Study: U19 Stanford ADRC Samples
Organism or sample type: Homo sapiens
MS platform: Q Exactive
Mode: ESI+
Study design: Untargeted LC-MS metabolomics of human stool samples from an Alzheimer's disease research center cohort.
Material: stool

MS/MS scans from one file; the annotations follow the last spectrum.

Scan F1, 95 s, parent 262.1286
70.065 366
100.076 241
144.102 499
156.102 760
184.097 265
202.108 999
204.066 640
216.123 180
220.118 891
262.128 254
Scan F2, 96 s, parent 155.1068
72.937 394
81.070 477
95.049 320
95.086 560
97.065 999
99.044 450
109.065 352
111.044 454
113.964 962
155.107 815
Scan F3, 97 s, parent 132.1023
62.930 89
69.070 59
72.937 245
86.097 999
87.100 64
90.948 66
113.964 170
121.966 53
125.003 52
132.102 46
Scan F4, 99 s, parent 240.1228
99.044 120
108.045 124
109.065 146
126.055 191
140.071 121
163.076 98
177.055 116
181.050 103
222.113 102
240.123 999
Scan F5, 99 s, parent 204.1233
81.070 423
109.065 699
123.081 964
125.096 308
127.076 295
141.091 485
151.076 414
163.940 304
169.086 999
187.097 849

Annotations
F1 (262.1286): Ion C11H20NO6+, likely [M+H]+ of C11H19NO6; structure open. Class: Carboxylic acids and derivatives.
Assigned peaks: 70.065 C4H8N+ (C7H12O6 lost) | 100.076 C5H10NO+ (C6H10O5 lost) | 144.102 C7H14NO2+ (C4H6O4 lost) | 156.102 C8H14NO2+ (C3H6O4 lost) | 184.097 C9H14NO3+ (C2H6O3 lost) | 202.108 C9H16NO4+ (C2H4O2 lost) | 216.123 C10H18NO4+ (CH2O2 lost) | 220.118 C9H18NO5+ (C2H2O lost) | 262.128 precursor
F2 (155.1068): Ion C9H15O2+, likely [M+H]+ of C9H14O2; structure open.
Chance of each structure for C9H14O2 [M+H]+: 0.06 4-methyloct-3-ene-2,7-dione, CC(=O)C=C(C)CCC(C)=O | 0.06 3-methyloct-3-ene-2,7-dione, CC(=O)CCC=C(C)C(C)=O | 0.88 none of these
Assigned peaks: 81.070 C6H9+ (C3H6O2 lost) | 95.049 C6H7O+ (C3H8O lost) | 95.086 C7H11+ (C2H4O2 lost) | 97.065 C6H9O+ (C3H6O lost) | 99.044 C5H7O2+ (C4H8 lost) | 109.065 C7H9O+ (C2H6O lost) | 111.044 C6H7O2+ (C3H8 lost) | 155.107 precursor
F3 (132.1023): Ion formula C6H14NO2+; adduct and structure open. Class: Carboxylic acids and derivatives. Possibly formed in the source.
Assigned peaks: 69.070 C5H9+ (CH5NO2 lost) | 86.097 C5H12N+ (CH2O2 lost) | 132.102 precursor
F4 (240.1228): Ion formula probably C12H18NO4+.
Assigned peaks: 99.044 C5H7O2+ (C7H11NO2 lost) | 108.045 C6H6NO+ (C6H12O3 lost) | 109.065 C7H9O+ (C5H9NO3 lost) | 126.055 C6H8NO2+ (C6H10O2 lost) | 140.071 C7H10NO2+ (C5H8O2 lost) | 163.076 C10H11O2+ (C2H7NO2 lost) | 177.055 C10H9O3+ (C2H9NO lost) | 181.050 C9H9O4+ (C3H9N lost) | 222.113 C12H16NO3+ (H2O lost) | 240.123 precursor
F5 (204.1233): Ion formula C9H18NO4+; adduct and structure open.
Assigned peaks: 81.070 C6H9+ (C3H9NO4 lost) | 109.065 C7H9O+ (C2H9NO3 lost) | 123.081 C8H11O+ (CH7NO3 lost) | 125.096 C8H13O+ (CH5NO3 lost) | 127.076 C7H11O2+ (C2H7NO2 lost) | 141.091 C8H13O2+ (CH5NO2 lost) | 151.076 C9H11O2+ (2 H2O + NH3 lost) | 169.086 C9H13O3+ (H2O + NH3 lost) | 187.097 C9H15O4+ (NH3 lost)
